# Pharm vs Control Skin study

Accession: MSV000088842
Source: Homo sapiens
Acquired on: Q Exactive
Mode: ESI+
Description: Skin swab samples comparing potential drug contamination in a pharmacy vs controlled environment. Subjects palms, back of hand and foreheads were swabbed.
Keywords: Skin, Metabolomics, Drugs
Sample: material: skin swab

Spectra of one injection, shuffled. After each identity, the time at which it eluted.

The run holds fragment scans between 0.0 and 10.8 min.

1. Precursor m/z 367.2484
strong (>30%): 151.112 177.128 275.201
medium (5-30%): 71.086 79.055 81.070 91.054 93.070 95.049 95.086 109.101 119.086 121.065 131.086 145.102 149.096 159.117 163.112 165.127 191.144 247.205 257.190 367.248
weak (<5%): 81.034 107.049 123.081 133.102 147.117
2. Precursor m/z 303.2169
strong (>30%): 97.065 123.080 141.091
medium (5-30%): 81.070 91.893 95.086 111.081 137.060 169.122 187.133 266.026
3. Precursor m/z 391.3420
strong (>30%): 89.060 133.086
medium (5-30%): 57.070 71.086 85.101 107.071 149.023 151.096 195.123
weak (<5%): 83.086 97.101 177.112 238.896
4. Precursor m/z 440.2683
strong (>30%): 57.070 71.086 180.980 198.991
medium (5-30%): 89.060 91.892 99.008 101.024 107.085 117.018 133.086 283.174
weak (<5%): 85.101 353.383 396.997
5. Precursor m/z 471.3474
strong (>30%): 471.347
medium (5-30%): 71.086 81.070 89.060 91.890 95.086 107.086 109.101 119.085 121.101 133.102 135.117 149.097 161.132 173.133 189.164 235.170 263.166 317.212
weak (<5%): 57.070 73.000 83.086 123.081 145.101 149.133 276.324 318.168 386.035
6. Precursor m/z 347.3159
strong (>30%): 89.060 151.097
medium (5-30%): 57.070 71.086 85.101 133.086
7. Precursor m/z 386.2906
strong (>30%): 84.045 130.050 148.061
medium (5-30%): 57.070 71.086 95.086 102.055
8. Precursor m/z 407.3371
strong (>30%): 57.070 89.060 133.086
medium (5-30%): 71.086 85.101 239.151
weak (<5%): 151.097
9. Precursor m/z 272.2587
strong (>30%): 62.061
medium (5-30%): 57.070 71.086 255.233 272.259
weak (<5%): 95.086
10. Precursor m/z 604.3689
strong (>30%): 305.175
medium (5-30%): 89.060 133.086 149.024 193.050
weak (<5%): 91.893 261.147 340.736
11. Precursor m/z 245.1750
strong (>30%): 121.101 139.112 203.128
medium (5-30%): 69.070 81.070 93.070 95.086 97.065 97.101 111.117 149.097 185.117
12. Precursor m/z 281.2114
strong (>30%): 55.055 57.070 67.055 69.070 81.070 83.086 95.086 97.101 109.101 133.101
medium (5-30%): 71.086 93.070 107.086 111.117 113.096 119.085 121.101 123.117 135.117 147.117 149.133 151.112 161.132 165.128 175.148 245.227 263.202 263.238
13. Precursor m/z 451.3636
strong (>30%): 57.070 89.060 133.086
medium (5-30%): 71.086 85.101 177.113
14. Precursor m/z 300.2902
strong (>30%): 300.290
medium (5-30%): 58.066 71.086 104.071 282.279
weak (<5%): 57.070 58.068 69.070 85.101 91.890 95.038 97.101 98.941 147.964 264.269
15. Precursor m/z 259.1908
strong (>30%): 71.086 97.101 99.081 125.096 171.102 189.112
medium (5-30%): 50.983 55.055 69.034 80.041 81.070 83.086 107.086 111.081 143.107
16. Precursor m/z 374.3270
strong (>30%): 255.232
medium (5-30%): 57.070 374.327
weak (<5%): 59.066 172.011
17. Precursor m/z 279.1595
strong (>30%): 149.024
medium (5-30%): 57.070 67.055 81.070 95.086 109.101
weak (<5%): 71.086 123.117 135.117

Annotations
1 (367.2484): Likely formula C21H34O5 ([M+H]+, ion C21H35O5+). Observed at 5.7 min.
Fragment ions: 367.248 C21H35O5+ precursor | 275.201 C18H27O2+ (C3H8O3 lost) | 257.190 C18H25O+ | 247.205 C17H27O+ | 191.144 C13H19O+ | 177.128 C12H17O+ | 165.127 C11H17O+ | 163.112 C11H15O+ | 159.117 C12H15+ | 151.112 C10H15O+ | 149.096 C10H13O+ | 147.117 C11H15+ | 145.102 C11H13+ | 133.102 C10H13+ | 131.086 C10H11+ | 123.081 C8H11O+ | 121.065 C8H9O+ | 119.086 C9H11+ | 109.101 C8H13+ | 107.049 C7H7O+ | 95.086 C7H11+ | 95.049 C6H7O+ | 93.070 C7H9+ | 91.054 C7H7+ | 81.070 C6H9+ | 81.034 C5H5O+ | 79.055 C6H7+ | 71.086 C5H11+
2 (303.2169): Likely formula C16H30O5 ([M+H]+, ion C16H31O5+). Observed at 4.8 min.
Fragment ions: 187.133 C10H19O3+ | 169.122 C10H17O2+ | 141.091 C8H13O2+ | 137.060 C8H9O2+ | 123.080 C8H11O+ | 111.081 C7H11O+ | 97.065 C6H9O+ | 95.086 C7H11+ | 81.070 C6H9+
3 (391.3420): The ion is C22H47O5+. Likely class: Organooxygen compounds. Observed at 5.9 min.
Fragment ions: 195.123 C8H19O5+ | 151.096 C6H15O4+ | 107.071 C4H11O3+ | 97.101 C7H13+ | 85.101 C6H13+ | 83.086 C6H11+ | 71.086 C5H11+ | 57.070 C4H9+
4 (440.2683): Putatively Docusate (C20H38O7S, [M+NH4]+): CCCCC(CC)COC(=O)CC(C(=O)OCC(CC)CCCC)S(=O)(=O)O. (Lipids and lipid-like molecules / Fatty Acyls). Observed at 5.2 min.
Fragment ions: 198.991 C4H7O7S+ | 180.980 C4H5O6S+ | 117.018 C4H5O4+ | 101.024 C4H5O3+ | 99.008 C4H3O3+ | 71.086 C5H11+ | 57.070 C4H9+ (piece *CCCC)
5 (471.3474): Level 3: C30H46O4 | [M+H]+ | enoxolone or isomer | CC1(C(=O)O)CCC2(C)CCC3(C)C(=CC(=O)C4C5(C)CCC(O)C(C)(C)C5CCC43C)C2C1 The spectrum does not separate it from CC1(C(=O)O)CCC2(C)CCC3(C)C(=C2C1)CC(=O)C1C2(C)CCC(O)C(C)(C)C2CCC13C. Observed at 5.6 min.
Fragment ions: 471.347 C30H47O4+ precursor | 317.212 C20H29O3+ | 235.170 C15H23O2+ | 189.164 C14H21+ | 173.133 C13H17+ | 161.132 C12H17+ | 149.133 C11H17+ | 149.097 C10H13O+ | 135.117 C10H15+ | 133.102 C10H13+ | 121.101 C9H13+ | 119.085 C9H11+ | 109.101 C8H13+ | 107.086 C8H11+ | 95.086 C7H11+ | 81.070 C6H9+
6 (347.3159): The ion is C20H43O4+. Likely class: Organooxygen compounds. Observed at 5.9 min.
Fragment ions: 151.097 C6H15O4+ | 85.101 C6H13+ | 71.086 C5H11+ | 57.070 C4H9+
7 (386.2906): C21H39NO5, [M+H]+, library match (level 2). SMILES CCCCCCCCCCCCCCCC(=O)NC(CCC(=O)O)C(=O)O Chain, branch and double-bond positions are not determined. Observed at 5.8 min.
Fragment ions: 148.061 C5H10NO4+ | 130.050 C5H8NO3+ | 102.055 C4H8NO2+ | 95.086 C7H11+ | 84.045 C4H6NO+
8 (407.3371): The ion is C22H47O6+. Likely class: Organooxygen compounds. Observed at 5.2 min.
Fragment ions: 151.097 C6H15O4+ | 85.101 C6H13+ | 71.086 C5H11+ | 57.070 C4H9+
9 (272.2587): Level 3: NAE 14:0 | C16H33NO2 | [M+H]+. The spectrum gives chain length, not branching or attachment site. Observed at 5.5 min.
Fragment ions: 272.259 C16H34NO2+ precursor | 255.233 C16H31O2+ (NH3 lost) | 95.086 C7H11+ | 71.086 C5H11+ | 62.061 C2H8NO+ | 57.070 C4H9+
10 (604.3689): Likely formula C30H50O11 ([M+NH4]+, ion C30H54NO11+). Likely class: Benzene and substituted derivatives. Observed at 5.5 min.
Fragment ions: 305.175 C18H25O4+ | 193.050 C10H9O4+ | 149.024 C8H5O3+ | 133.086 C6H13O3+ | 89.060 C4H9O2+
Candidates for C30H50O11 [M+NH4]+, with the chance of each: CCCCCCCCOC(=O)c1ccc(C(=O)OCCOCCOCCOCCOCCOCCOCCO)cc1 (in silico) 0.17 | other 0.83
11 (245.1750): Likely formula C13H24O4 ([M+H]+, ion C13H25O4+). Observed at 4.6 min.
Fragment ions: 203.128 C10H19O4+ (C3H6 lost) | 185.117 C10H17O3+ (C3H8O lost) | 149.097 C10H13O+ (C3H12O3 lost) | 139.112 C9H15O+ | 121.101 C9H13+ | 111.117 C8H15+ | 97.101 C7H13+ | 97.065 C6H9O+ | 95.086 C7H11+ | 93.070 C7H9+ | 81.070 C6H9+ | 69.070 C5H9+
12 (281.2114): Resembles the [M+H-H2O]+ spectrum of FA 18:2;O (m/z 279.2319); the precursor differs by +O -CH2. Ion formula C17H29O3+. The scaffold is a hypothesis. Observed at 4.8 min.
Fragment ions: 263.202 C17H27O2+ (H2O lost) | 175.148 C13H19+ | 165.128 C11H17O+ | 161.132 C12H17+ | 151.112 C10H15O+ | 149.133 C11H17+ | 147.117 C11H15+ | 135.117 C10H15+ | 133.101 C10H13+ | 123.117 C9H15+ | 121.101 C9H13+ | 119.085 C9H11+ | 113.096 C7H13O+ | 111.117 C8H15+ | 109.101 C8H13+ | 107.086 C8H11+ | 97.101 C7H13+ | 95.086 C7H11+ | 93.070 C7H9+ | 83.086 C6H11+ | 81.070 C6H9+ | 71.086 C5H11+ | 69.070 C5H9+ | 67.055 C5H7+ | 57.070 C4H9+ | 55.055 C4H7+
13 (451.3636): Likely formula C24H50O7 ([M+H]+, ion C24H51O7+). Likely class: Organooxygen compounds. Observed at 5.2 min.
Fragment ions: 85.101 C6H13+ | 71.086 C5H11+ | 57.070 C4H9+
Candidates for C24H50O7 [M+H]+, with the chance of each: Hexaethylene glycol monododecyl ether, CCCCCCCCCCCCOCCOCCOCCOCCOCCOCCO 0.30 | other 0.70
14 (300.2902): The ion is C18H38NO2+. Observed at 5.1 min.
Fragment ions: 300.290 C18H38NO2+ precursor | 282.279 C18H36NO+ (H2O lost) | 264.269 C18H34N+ (2 H2O lost) | 104.071 C4H10NO2+ | 97.101 C7H13+ | 85.101 C6H13+ | 71.086 C5H11+ | 69.070 C5H9+ | 58.066 C3H8N+ | 57.070 C4H9+
Candidates, with the chance of each: laurcetium, CCCCCCCCCCCC[N+](C)(C)CC(=O)OCC as [M]+ 0.06 | carboxymethyl-dimethyl-tetradecylazanium, CCCCCCCCCCCCCC[N+](C)(C)CC(=O)O as [M+H]+ 0.04 | other 0.90
15 (259.1908): Likely formula C14H26O4 ([M+H]+, ion C14H27O4+). Observed at 5.0 min.
Fragment ions: 189.112 C9H17O4+ (C5H10 lost) | 171.102 C9H15O3+ (C5H12O lost) | 143.107 C8H15O2+ | 125.096 C8H13O+ | 111.081 C7H11O+ | 107.086 C8H11+ | 99.081 C6H11O+ | 97.101 C7H13+ | 83.086 C6H11+ | 81.070 C6H9+ | 71.086 C5H11+ | 69.034 C4H5O+ | 55.055 C4H7+
Candidates for C14H26O4 [M+H]+, with the chance of each: 9-(3-methylbutoxy)-9-oxononanoic acid, CC(C)CCOC(=O)CCCCCCCC(=O)O 0.34 | 9-oxo-9-pentoxynonanoic acid, CCCCCOC(=O)CCCCCCCC(=O)O 0.14 | 8-hexanoyloxyoctanoic acid, CCCCCC(=O)OCCCCCCCC(=O)O (in silico) 0.04 | other 0.48
16 (374.3270): The ion is C21H44NO4+. Observed at 5.1 min.
Fragment ions: 374.327 C21H44NO4+ precursor | 255.232 C16H31O2+ | 57.070 C4H9+
17 (279.1595): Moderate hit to Dibutyl phthalate, CCCCOC(=O)c1ccccc1C(=O)OCCCC; C16H22O4 as [M+H]+. The formula is firmer than the structure. Compound class: Benzene and substituted derivatives. Observed at 5.6 min.
Fragment ions: 149.024 C8H5O3+ | 135.117 C10H15+ | 123.117 C9H15+ | 109.101 C8H13+ | 95.086 C7H11+ | 81.070 C6H9+ | 67.055 C5H7+ | 57.070 C4H9+
